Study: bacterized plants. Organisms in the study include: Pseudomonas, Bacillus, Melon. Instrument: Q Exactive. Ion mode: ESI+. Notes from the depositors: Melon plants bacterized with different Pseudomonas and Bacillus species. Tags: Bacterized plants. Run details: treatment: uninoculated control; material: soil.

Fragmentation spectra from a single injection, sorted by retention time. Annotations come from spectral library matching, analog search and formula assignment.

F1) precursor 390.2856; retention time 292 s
83.0856,10.50[C6H11+] 87.0442,6.21[C4H7O2+]
93.0699,13.70[C7H9+] 95.0856,24.51[C7H11+]
97.0649,6.69[C6H9O+] 103.0391,26.78[C4H7O3+]
107.0703,5.76[C4H11O3+] 107.0855,30.44[C8H11+]
109.1013,19.49[C8H13+] 119.0703,9.72[C5H11O3+]
119.0854,5.40[C9H11+] 121.1012,25.02[C9H13+]
123.1165,4.21[C9H15+] 125.0962,4.96[C8H13O+]
135.1168,100.00[C10H15+] 147.0651,13.33[C6H11O4+]
149.1328,13.31[C11H17+] 153.1275,15.55[C10H17O+]
165.0758,22.90[C6H13O5+] 191.1795,34.89[C14H23+]
390.2860,8.81[C20H40NO6+ precursor]
Call: C20H40NO6+; most likely C20H36O6 as [M+NH4]+. No structure assigned. Confidence 0.98.

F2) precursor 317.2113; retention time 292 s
95.0857,11.09[C7H11+] 97.1013,4.32[C7H13+]
107.0855,5.08[C8H11+] 109.1012,8.45[C8H13+]
121.1012,6.44[C9H13+] 133.1009,8.08[C10H13+]
149.0959,4.53[C10H13O+] 187.0757,6.10[C12H11O2+]
191.0699,13.38[C11H11O3+] 205.0860,44.65[C12H13O3+]
215.1433,4.67[C15H19O+] 219.1017,9.79[C13H15O3+]
225.0911,6.04 243.1015,39.82
253.1950,5.45[C19H25+] 271.2055,30.37[C19H27O+]
281.1532,5.03 282.1571,5.57
287.0749,5.83 299.1641,40.94
299.1993,9.67[C20H27O2+] 317.2111,100.00[C20H29O3+ precursor]
Call: Composition C20H29O3+; not identified further. Confidence 0.99.

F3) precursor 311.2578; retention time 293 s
79.0544,16.64[C6H7+] 81.0701,74.07[C6H9+]
83.0857,36.60[C6H11+] 91.0542,7.88[C7H7+]
93.0699,14.89[C7H9+] 95.0856,79.79[C7H11+]
97.1013,17.42[C7H13+] 105.0700,8.56[C8H9+]
107.0852,26.95[C8H11+] 109.1013,37.01[C8H13+]
119.0862,11.88[C9H11+] 121.1013,35.99[C9H13+]
123.1171,18.30[C9H15+] 133.1014,6.43[C10H13+]
135.1169,25.12[C10H15+] 145.1009,6.22[C11H13+]
149.1327,16.99[C11H17+] 161.1318,13.53[C12H17+]
261.2197,7.34 265.1586,13.46
279.2315,6.32[C18H31O2+] 311.2576,100.00[C19H35O3+ precursor]
Call: Composition C19H35O3+; not identified further. Confidence 1.00.

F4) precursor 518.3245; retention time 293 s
86.0965,18.16[C5H12N+] 104.1070,69.43[C5H14NO+]
124.9998,8.44[C2H6O4P+] 184.0735,100.00[C5H15NO4P+]
500.3129,5.93[C26H47NO6P+] 518.3189,12.99[C26H49NO7P+ precursor]
Call: Lipid: LPC 18:3 (C26H48NO7P, [M+H]+). The chain is known only by its carbons and double bonds.

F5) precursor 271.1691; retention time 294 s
81.0700,11.21[C6H9+] 83.0857,6.37[C6H11+]
93.0700,6.05[C7H9+] 95.0856,10.85[C7H11+]
109.1012,6.54[C8H13+] 111.0804,67.77[C7H11O+]
131.0856,6.25[C10H11+] 133.1015,5.35[C10H13+]
135.1170,5.40[C10H15+] 145.1012,4.49[C11H13+]
159.0808,15.09[C11H11O+] 161.0963,47.53[C11H13O+]
169.1012,5.35[C13H13+] 183.1174,6.04[C14H15+]
197.1328,14.21[C15H17+] 211.1481,10.61[C16H19+]
225.1641,11.71[C17H21+] 227.1430,14.20[C16H19O+]
235.1483,4.90[C18H19+] 253.1591,10.85[C18H21O+]
254.1133,13.17 271.1689,100.00[C18H23O2+ precursor]
Call: Composition C18H23O2+; not identified further. Confidence 1.00.

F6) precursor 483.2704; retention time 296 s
81.0701,10.27[C6H9+] 83.0857,8.09[C6H11+]
95.0856,9.45[C7H11+] 97.1012,4.98[C7H13+]
98.9843,8.63[H4O4P+] 109.1013,4.41[C8H13+]
121.1012,5.65[C9H13+] 135.1168,5.17[C10H15+]
155.0104,14.40[C3H8O5P+] 184.0734,4.06
311.2578,100.00[C19H35O3+] 447.2503,6.29[C22H40O7P+]
Call: C22H44O9P+; most likely C22H43O9P as [M+H]+. No structure assigned. Confidence 0.98.

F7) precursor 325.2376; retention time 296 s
79.0544,27.44[C6H7+] 81.0701,40.75[C6H9+]
93.0699,23.57[C7H9+] 95.0854,34.86[C7H11+]
97.1011,31.81[C7H13+] 105.0700,22.72[C8H9+]
107.0855,50.39[C8H11+] 109.1013,26.12[C8H13+]
119.0858,21.03[C9H11+] 121.1011,43.14[C9H13+]
125.0962,32.10[C8H13O+] 131.0857,21.51[C10H11+]
133.1014,29.66[C10H13+] 135.1169,21.30[C10H15+]
145.1018,20.37[C11H13+] 147.1170,21.94[C11H15+]
149.0963,21.02[C10H13O+] 153.0915,23.10
167.1070,17.44 257.1905,22.52[C18H25O+]
275.2005,100.00[C18H27O2+] 293.2108,52.83[C18H29O3+]
Call: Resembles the [M+H-H2O]+ spectrum of FA 18:2;O3 (m/z 311.2217); the precursor differs by +CH2. That gives C19H33O4+. Likely change: one more CH2 (methylated form or homolog). The link is tentative.

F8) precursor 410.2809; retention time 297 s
80.0496,6.48[C5H6N+] 190.1592,4.42[C13H20N+]
200.1434,5.83[C14H18N+] 228.1384,25.71[C15H18NO+]
230.1904,100.00[C16H24N+] 232.2060,7.01[C16H26N+]
260.1645,12.24[C16H22NO2+] 270.1851,24.21[C18H24NO+]
286.2163,4.26[C19H28NO+] 302.2111,93.99[C19H28NO2+]
336.2065,5.21[C21H26N3O+] 361.2278,15.87[C24H29N2O+]
378.2542,60.30[C24H32N3O+] 410.2806,44.48[C25H36N3O2+ precursor]
Call: Formula C25H35N3O2, ion [M+H]+. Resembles Marineosin a (COC1CC(c2ccc[nH]2)=NC12OC(C)CC1CCCCCCCc3ccc([nH]3)C12) but not peak for peak; possibly an isomer.

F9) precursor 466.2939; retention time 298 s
81.0701,12.67[C6H9+] 83.0859,8.20[C6H11+]
95.0853,11.44[C7H11+] 97.1014,7.12[C7H13+]
109.1014,6.90[C8H13+] 121.1008,9.77[C9H13+]
135.1170,6.38[C10H15+] 149.1330,6.13[C11H17+]
168.0783,6.50[C5H15NO3P+] 311.2577,20.69[C19H35O3+]
312.2607,6.86 325.2737,100.00[C20H37O3+]
448.3185,6.22
Call: lysophosphatidylethanolamine; LPE 17:1; C22H44NO7P; [M+H]+. Double-bond position and branching are not determined.

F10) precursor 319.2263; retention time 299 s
81.0700,32.30[C6H9+] 93.0699,25.78[C7H9+]
95.0855,31.10[C7H11+] 107.0855,53.86[C8H11+]
109.1010,23.88[C8H13+] 119.0856,25.05[C9H11+]
121.1013,76.71[C9H13+] 133.1012,25.59[C10H13+]
135.1171,32.03[C10H15+] 139.1116,44.48[C9H15O+]
147.1167,31.69[C11H15+] 159.1162,20.81[C12H15+]
163.1117,43.73[C11H15O+] 175.1482,45.39[C13H19+]
181.1215,40.62[C11H17O2+] 221.1539,38.77[C14H21O2+]
255.2107,13.75[C19H27+] 273.2184,13.95
283.2044,26.42[C20H27O+] 301.1803,23.43
301.2161,94.29[C20H29O2+] 319.2255,100.00[C20H31O3+ precursor]
Call: Composition C20H31O3+; not identified further. Confidence 1.00.

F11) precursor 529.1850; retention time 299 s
131.0491,11.41[C9H7O+] 139.0390,8.45[C7H7O3+]
153.0547,9.41[C8H9O3+] 167.0340,100.00[C8H7O4+]
171.0653,13.59[C8H11O4+] 199.0751,7.64[C13H11O2+]
213.0910,8.88[C14H13O2+] 227.0705,28.78[C14H11O3+]
255.0651,40.48[C15H11O4+] 271.0964,8.97[C16H15O4+]
273.0753,9.50[C15H13O5+] 329.0648,5.60[C17H13O7+]
359.1281,40.14[C23H19O4+] 375.0863,6.45[C22H15O6+]
393.0971,6.41[C22H17O7+] 425.1231,49.22[C23H21O8+]
433.1282,8.03[C25H21O7+]
Call: C31H29O8+; most likely C31H28O8 as [M+H]+. No structure assigned. Confidence 0.96.

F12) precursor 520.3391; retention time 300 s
86.0965,19.20[C5H12N+] 104.1070,56.25[C5H14NO+]
124.9998,8.65[C2H6O4P+] 184.0734,100.00[C5H15NO4P+]
502.3291,5.35[C26H49NO6P+] 520.3372,10.17[C26H51NO7P+ precursor]
Call: LPC 18:2, C26H50NO7P, [M+H]+; lysophosphatidylcholine by its class-specific fragments.

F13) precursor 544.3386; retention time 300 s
86.0966,17.10[C5H12N+] 104.1070,30.25[C5H14NO+]
124.9998,7.92[C2H6O4P+] 184.0734,100.00[C5H15NO4P+]
Call: lysophosphatidylcholine; LPC 20:4; C28H50NO7P; [M+H]+.

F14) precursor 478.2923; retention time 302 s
81.0701,30.91[C6H9+] 93.0698,22.95[C7H9+]
95.0856,38.05[C7H11+] 103.0391,37.31[C4H7O3+]
107.0856,23.53[C8H11+] 109.1012,24.96[C8H13+]
119.0854,8.60[C9H11+] 121.1014,20.30[C9H13+]
123.1166,9.89[C9H15+] 133.1014,10.09[C10H13+]
135.1170,9.04[C10H15+] 147.0649,8.96[C6H11O4+]
147.1165,10.95[C11H15+] 159.1176,7.57[C12H15+]
167.1064,9.40[C10H15O2+] 173.1324,9.86[C13H17+]
187.1478,9.74[C14H19+] 223.1706,7.13[C14H23O2+]
224.1720,7.24 306.2796,21.96[C20H36NO+]
337.2740,100.00[C21H37O3+] 447.3481,7.47
Call: Lipid: LPE 18:2 (C23H44NO7P, [M+H]+). Double-bond position and branching are not determined.

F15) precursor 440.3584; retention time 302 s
81.0701,7.38[C6H9+] 89.0597,16.08[C4H9O2+]
93.0698,6.14[C7H9+] 95.0856,15.47[C7H11+]
101.0962,11.62[C6H13O+] 107.0856,7.78[C8H11+]
109.1012,12.68[C8H13+] 115.1117,52.98[C7H15O+]
117.0910,47.95[C6H13O2+] 121.1014,4.80[C9H13+]
135.0804,12.45[C9H11O+] 149.1327,5.00[C11H17+]
161.1075,16.71 161.1327,4.66[C12H17+]
162.1107,15.47 173.1537,100.00[C10H21O2+]
175.1327,4.98[C9H19O3+] 231.1952,5.83[C13H27O3+]
405.2748,14.36 422.2744,7.35
423.2879,26.71 423.3386,5.81
Call: C22H50NO7+; most likely C22H46O7 as [M+NH4]+. No structure assigned. Likely class: Organooxygen compounds. Confidence 0.94.
Structure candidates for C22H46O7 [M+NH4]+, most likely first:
  CCCCOCC(C)OCC(C)OCC(C)OCC(C)OCC(C)OCC(C)O 0.24
  CCCCOC(C)COC(C)COC(C)COC(C)COC(C)COC(C)CO 0.07
  not listed 0.69

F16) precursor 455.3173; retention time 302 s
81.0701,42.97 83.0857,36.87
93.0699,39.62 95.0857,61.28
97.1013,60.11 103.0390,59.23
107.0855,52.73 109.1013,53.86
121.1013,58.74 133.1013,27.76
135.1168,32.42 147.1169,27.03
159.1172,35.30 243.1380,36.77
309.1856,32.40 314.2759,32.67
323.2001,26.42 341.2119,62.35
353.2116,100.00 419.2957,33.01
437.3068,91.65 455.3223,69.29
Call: Unassigned.

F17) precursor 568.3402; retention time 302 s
86.0965,20.36[C5H12N+] 104.1070,82.13[C5H14NO+]
124.9999,9.03[C2H6O4P+] 184.0734,100.00[C5H15NO4P+]
550.3265,7.99[C30H49NO6P+] 568.3364,13.39[C30H51NO7P+ precursor]
Call: [M+H]+ of LPC 22:6, C30H50NO7P (rule-based lipid annotation).

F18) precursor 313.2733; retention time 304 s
81.0701,53.96[C6H9+] 83.0857,50.78[C6H11+]
85.1013,18.76[C6H13+] 93.0699,18.26[C7H9+]
95.0856,62.26[C7H11+] 97.1013,56.88[C7H13+]
105.0699,13.51[C8H9+] 107.0856,23.14[C8H11+]
109.1013,40.31[C8H13+] 111.1170,20.21[C8H15+]
119.0860,15.60[C9H11+] 121.1013,29.17[C9H13+]
123.1170,19.27[C9H15+] 133.1013,19.17[C10H13+]
135.1169,25.59[C10H15+] 147.1170,17.80[C11H15+]
149.1326,21.66[C11H17+] 161.1322,13.60[C12H17+]
163.1483,13.59[C12H19+] 245.2265,18.82[C18H29+]
263.2371,21.77[C18H31O+] 313.2727,100.00[C19H37O3+ precursor]
Call: Composition C19H37O3+; not identified further. Likely class: Fatty Acyls. Confidence 0.99.
Structure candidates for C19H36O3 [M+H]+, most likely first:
  CCCCCCCCC1OC1CCCCCCCC(=O)OC 0.14
  not listed 0.86

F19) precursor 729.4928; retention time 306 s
86.0965,99.71[C5H12N+] 136.0757,52.10[C8H10NO+]
154.1588,14.95[C10H20N+] 199.1805,69.04[C11H23N2O+]
227.1757,100.00[C12H23N2O2+] 249.1599,68.07[C14H21N2O2+]
267.2434,25.83[C16H31N2O+] 277.1547,74.95[C15H21N2O3+]
295.2372,23.95[C17H31N2O2+] 317.2225,22.73[C19H29N2O2+]
340.2602,35.94[C18H34N3O3+] 345.2172,23.01[C20H29N2O3+]
390.2390,49.27[C21H32N3O4+] 408.3229,11.13[C23H42N3O3+]
453.3451,11.40 458.3010,20.83[C26H40N3O4+]
475.3275,13.40[C26H43N4O4+] 503.3234,39.50[C27H43N4O5+]
571.3859,18.58[C32H51N4O5+] 588.4136,12.89
616.4061,24.85[C33H54N5O6+] 729.5004,8.62
Call: C39H65N6O7+; most likely C39H64N6O7 as [M+H]+. No structure assigned. Likely class: Carboxylic acids and derivatives. Confidence 0.98.

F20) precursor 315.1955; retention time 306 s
95.0856,3.86[C7H11+] 171.0803,3.83[C12H11O+]
187.1119,32.62[C13H15O+] 199.1116,4.53[C14H15O+]
201.1275,6.81[C14H17O+] 203.1066,4.32[C13H15O2+]
213.1275,8.14[C15H17O+] 215.1071,3.99[C14H15O2+]
219.1019,11.35[C13H15O3+] 227.1433,11.40[C16H19O+]
229.1225,10.60[C15H17O2+] 231.1017,4.69[C14H15O3+]
237.1273,4.60[C17H17O+] 241.1225,29.61[C16H17O2+]
245.1172,5.39[C15H17O3+] 247.1330,7.13[C15H19O3+]
255.1382,14.47[C17H19O2+] 259.1329,4.02[C16H19O3+]
269.1899,15.62[C19H25O+] 287.2004,6.50[C19H27O2+]
297.1847,18.58[C20H25O2+] 315.1956,100.00[C20H27O3+ precursor]
Call: Composition C20H27O3+; not identified further. Confidence 1.00.

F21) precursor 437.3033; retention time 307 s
81.0702,12.13[C6H9+] 95.0856,24.02[C7H11+]
105.0699,11.43[C8H9+] 107.0856,14.72[C8H11+]
109.1012,16.99[C8H13+] 119.0856,19.07[C9H11+]
121.1012,13.89[C9H13+] 133.1013,13.22[C10H13+]
135.0804,100.00[C9H11O+] 145.1013,17.43[C11H13+]
147.1170,10.28[C11H15+] 149.0963,12.85[C10H13O+]
159.1168,14.33[C12H15+] 161.1327,10.54[C12H17+]
173.1328,10.14[C13H17+] 175.1119,14.99[C12H15O+]
175.1481,11.99[C13H19+] 187.1483,11.15[C14H19+]
189.1638,16.14[C14H21+] 201.1638,23.14[C15H21+]
203.1797,11.24[C15H23+] 243.1746,9.78[C17H23O+]
Call: Composition C29H41O3+; not identified further. Confidence 0.98.

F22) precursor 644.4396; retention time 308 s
81.0700,19.15[C6H9+] 93.0699,16.20[C7H9+]
95.0858,24.52[C7H11+] 121.0649,62.70[C8H9O+]
121.1013,13.33[C9H13+] 123.0804,28.03[C8H11O+]
125.0961,20.00[C8H13O+] 137.0963,49.34[C9H13O+]
139.0753,36.84[C8H11O2+] 141.0910,15.87[C8H13O2+]
149.0961,15.86[C10H13O+] 165.0913,31.25[C10H13O2+]
179.1430,13.50[C12H19O+] 207.1382,21.83[C13H19O2+]
265.1797,35.35[C16H25O3+] 277.1797,100.00[C17H25O3+]
401.2702,23.67 419.2802,99.76
459.3128,23.29 555.3666,28.47[C34H51O6+]
573.3782,64.65[C34H53O7+] 591.3878,14.60[C34H55O8+]
Call: C34H62NO10+; most likely C34H58O10 as [M+NH4]+. No structure assigned. Confidence 1.00.

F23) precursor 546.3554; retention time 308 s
86.0966,17.87[C5H12N+] 104.1070,63.33[C5H14NO+]
125.0000,8.32[C2H6O4P+] 184.0735,100.00[C5H15NO4P+]
528.3443,5.62[C28H51NO6P+] 546.3536,12.14[C28H53NO7P+ precursor]
Call: [M+H]+ of LPC 20:3, C28H52NO7P (rule-based lipid annotation). Double-bond position and branching are not determined.

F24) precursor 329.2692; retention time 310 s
81.0700,69.68[C6H9+] 83.0857,11.06[C6H11+]
93.0701,19.84[C7H9+] 95.0856,75.44[C7H11+]
97.1013,12.04[C7H13+] 107.0855,19.37[C8H11+]
109.1012,47.19[C8H13+] 119.0854,16.02[C9H11+]
121.1010,26.34[C9H13+] 123.1169,24.93[C9H15+]
133.1011,14.16[C10H13+] 135.1167,14.21[C10H15+]
137.1323,11.94[C10H17+] 147.1170,19.09[C11H15+]
149.1328,11.87[C11H17+] 161.1329,14.89[C12H17+]
243.2104,14.27[C18H27+] 261.2213,40.33[C18H29O+]
269.1908,11.87 279.2317,100.00[C18H31O2+]
297.2418,12.09 314.0794,11.99
Call: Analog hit: 8-hydroxy-8-(3-octyloxiran-2-yl)octanoic acid | CCCCCCCCC1OC1C(O)CCCCCCC(=O)O | [M+H]+ | delta +14.0157 | +CH2. Likely C19H36O4, observed as [M+H]+. Treat the relationship as a lead only.

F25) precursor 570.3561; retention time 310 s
86.0965,19.23[C5H12N+] 104.1070,81.74[C5H14NO+]
109.1012,7.13[C8H13+] 124.9998,7.01[C2H6O4P+]
133.1014,4.14[C10H13+] 166.0985,11.68
184.0734,100.00[C5H15NO4P+] 243.1006,4.10
328.1263,4.20 552.3440,7.58[C30H51NO6P+]
570.3542,16.14[C30H53NO7P+ precursor]
Call: LPC 22:5, C30H52NO7P, [M+H]+; lysophosphatidylcholine by its class-specific fragments.
